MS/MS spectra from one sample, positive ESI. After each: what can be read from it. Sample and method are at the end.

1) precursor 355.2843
355.289 = 17
338.273 = 14
337.272 = 55 C21H37O3+
264.242 = 18
263.234 = 100 C18H31O+
246.230 = 10
245.225 = 39 C18H29+
219.211 = 9
179.177 = 7
163.148 = 8 C12H19+
161.133 = 9 C12H17+
155.142 = 7 C10H19O+
147.116 = 10 C11H15+
137.131 = 15 C10H17+
135.118 = 8
123.115 = 7
121.100 = 8 C9H13+
111.117 = 6 C8H15+
109.101 = 12 C8H13+
95.085 = 16 C7H11+
93.069 = 6 C7H9+
83.085 = 9 C6H11+
[M+H]+ of C21H38O4. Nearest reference: MG 18:2; the fit is partial. Compound class: monoacylglycerol. It comes off at 9.8 min.

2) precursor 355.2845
355.284 = 13 C21H39O4+ precursor
338.276 = 9
337.273 = 28 C21H37O3+
265.252 = 5 C18H33O+
264.240 = 28
263.237 = 100 C18H31O+
246.228 = 10
245.226 = 50 C18H29+
179.177 = 7
175.147 = 6 C13H19+
165.162 = 8
163.147 = 14 C12H19+
161.132 = 9 C12H17+
147.117 = 5 C11H15+
135.116 = 12 C10H15+
133.102 = 6
123.115 = 9 C9H15+
121.100 = 10 C9H13+
109.101 = 15 C8H13+
95.085 = 18 C7H11+
83.084 = 8 C6H11+
81.070 = 14 C6H9+
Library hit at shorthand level: MG 18:2 | C21H38O4 | [M+H]+. (monoacylglycerol). It comes off at 9.9 min.

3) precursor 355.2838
355.282 = 32 C21H39O4+ precursor
337.275 = 23 C21H37O3+
264.239 = 17
263.237 = 100 C18H31O+
246.229 = 16
245.226 = 37 C18H29+
179.179 = 6 C13H23+
175.145 = 5
161.132 = 10 C12H17+
151.148 = 9 C11H19+
149.131 = 6 C11H17+
147.117 = 7 C11H15+
141.128 = 5 C9H17O+
137.133 = 5 C10H17+
135.116 = 8 C10H15+
133.100 = 6 C10H13+
123.117 = 20 C9H15+
121.100 = 11 C9H13+
109.101 = 11 C8H13+
95.084 = 12 C7H11+
83.084 = 5 C6H11+
81.070 = 16 C6H9+
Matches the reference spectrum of MG 18:2: C21H38O4, ion [M+H]+. Belongs to monoacylglycerol. It comes off at 9.9 min.

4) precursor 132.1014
132.102 = 100 C6H14NO2+ precursor
111.020 = 4
86.097 = 74 C5H12N+
86.080 = 11
78.998 = 5
C6H14NO2+; most likely C6H13NO2 as [M+H]+. No structure assigned. Likely class: Carboxylic acids and derivatives. It comes off at 10.0 min.
Structure candidates for C6H13NO2 [M+H]+, most likely first: Isoleucine, CCC(C)C(N)C(=O)O, p=0.30; Leucine, CC(C)CC(N)C(=O)O, p=0.04; none of these, p=0.66

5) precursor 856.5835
856.582 = 100 C48H84NNaO8P+ precursor
854.561 = 9
854.075 = 3
852.533 = 3
838.565 = 3 C48H82NNaO7P+
836.551 = 3
799.515 = 3
798.516 = 18 C45H76NaO8P+•
798.460 = 3
797.509 = 23 C45H75NaO8P+
675.512 = 5
674.517 = 19
673.516 = 34
651.535 = 6 C43H71O4+
600.512 = 3
599.496 = 3
514.238 = 2
341.307 = 3
184.072 = 32
163.016 = 3
146.982 = 9 C2H5NaO4P+
86.096 = 4 C5H12N+
Composition C48H84NNaO8P+; not identified further. Likely class: Glycerophospholipids. It comes off at 10.0 min.

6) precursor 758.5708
758.571 = 38 C42H81NO8P+ precursor
756.547 = 4
506.362 = 4
439.351 = 2
403.295 = 6 C22H44O4P+
369.211 = 3
317.180 = 2
185.074 = 7
184.073 = 100 C5H15NO4P+
124.999 = 4
[M+H]+ of PC 34:2, C42H80NO8P (rule-based lipid annotation). It comes off at 10.0 min.

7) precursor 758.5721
758.569 = 49 C42H81NO8P+ precursor
756.549 = 5
714.365 = 2
496.353 = 3
313.277 = 2
185.076 = 6
184.073 = 100 C5H15NO4P+
124.998 = 4 C2H6O4P+
Fragments are those of a phosphatidylcholine. Mass fits PC 34:2, C42H80NO8P, as [M+H]+. It comes off at 10.1 min.

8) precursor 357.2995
357.301 = 63 C21H41O4+ precursor
340.292 = 16
339.286 = 69 C21H39O3+
283.261 = 13 C18H35O2+
266.251 = 15
265.253 = 100 C18H33O+
265.213 = 11
247.243 = 26
163.147 = 15 C12H19+
151.151 = 10
149.128 = 17
138.136 = 8
135.116 = 32 C10H15+
125.095 = 10 C8H13O+
121.101 = 27 C9H13+
111.118 = 8
107.081 = 11
97.101 = 13 C7H13+
97.067 = 8
95.085 = 25 C7H11+
83.086 = 14 C6H11+
81.071 = 8
[M+H]+ of C21H40O4. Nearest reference: MG 18:1; the fit is partial. It comes off at 10.3 min.

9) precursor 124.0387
124.038 = 100 C6H6NO2+ precursor
116.969 = 2
80.049 = 4 C5H6N+
78.034 = 2 C5H4N+
C6H6NO2+; most likely C6H5NO2 as [M+H]+. No structure assigned. It comes off at 10.4 min.
Structure candidates for C6H5NO2 [M+H]+, most likely first: nicotinic acid, O=C(O)c1cccnc1, p=0.48; Picolinic acid, O=C(O)c1ccccn1, p=0.14; Isonicotinic acid, O=C(O)c1ccncc1, p=0.08; none of these, p=0.30

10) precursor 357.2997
357.304 = 23
355.284 = 11
341.296 = 10
340.295 = 13
339.289 = 98 C21H39O3+
283.265 = 9
266.259 = 13
265.253 = 100 C18H33O+
247.244 = 43
165.170 = 7
153.129 = 9
151.135 = 8
149.132 = 10 C11H17+
135.115 = 28 C10H15+
121.101 = 29 C9H13+
109.099 = 15
107.084 = 8 C8H11+
97.101 = 25 C7H13+
95.085 = 18 C7H11+
85.102 = 8 C6H13+
83.087 = 16
81.070 = 14 C6H9+
C21H41O4+; most likely C21H40O4 as [M+H]+. No structure assigned. It comes off at 10.4 min.

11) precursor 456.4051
456.405 = 100 C27H54NO4+ precursor
454.347 = 1
454.288 = 1
451.327 = 2
414.247 = 3
399.296 = 1
398.334 = 2
397.332 = 5 C24H45O4+
341.928 = 2
341.299 = 2
339.292 = 2
315.974 = 2
295.300 = 1 C20H39O+
243.056 = 2
231.022 = 1
166.065 = 2
144.101 = 3 C7H14NO2+
112.008 = 1
105.073 = 1
86.029 = 1
85.028 = 27 C4H5O2+
81.069 = 2 C6H9+
acylcarnitine; CAR 20:0; C27H53NO4; [M+H]+. It comes off at 10.4 min.

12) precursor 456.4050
456.404 = 100 C27H54NO4+ precursor
439.506 = 4
421.302 = 2
420.245 = 2
415.273 = 2
398.337 = 2
397.343 = 4
397.093 = 3
371.727 = 2
353.147 = 2
339.269 = 2
334.138 = 2
327.147 = 2
314.320 = 2
295.300 = 4 C20H39O+
279.064 = 3
205.008 = 3
185.068 = 2
171.146 = 2
165.160 = 2
109.101 = 2 C8H13+
85.028 = 27 C4H5O2+
Composition C27H54NO4+; not identified further. Likely class: Fatty Acyls. It comes off at 10.4 min.

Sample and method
Sample origin: Mus musculus
MS platform: maXis
This injection: health: autism spectrum disorder model
Study: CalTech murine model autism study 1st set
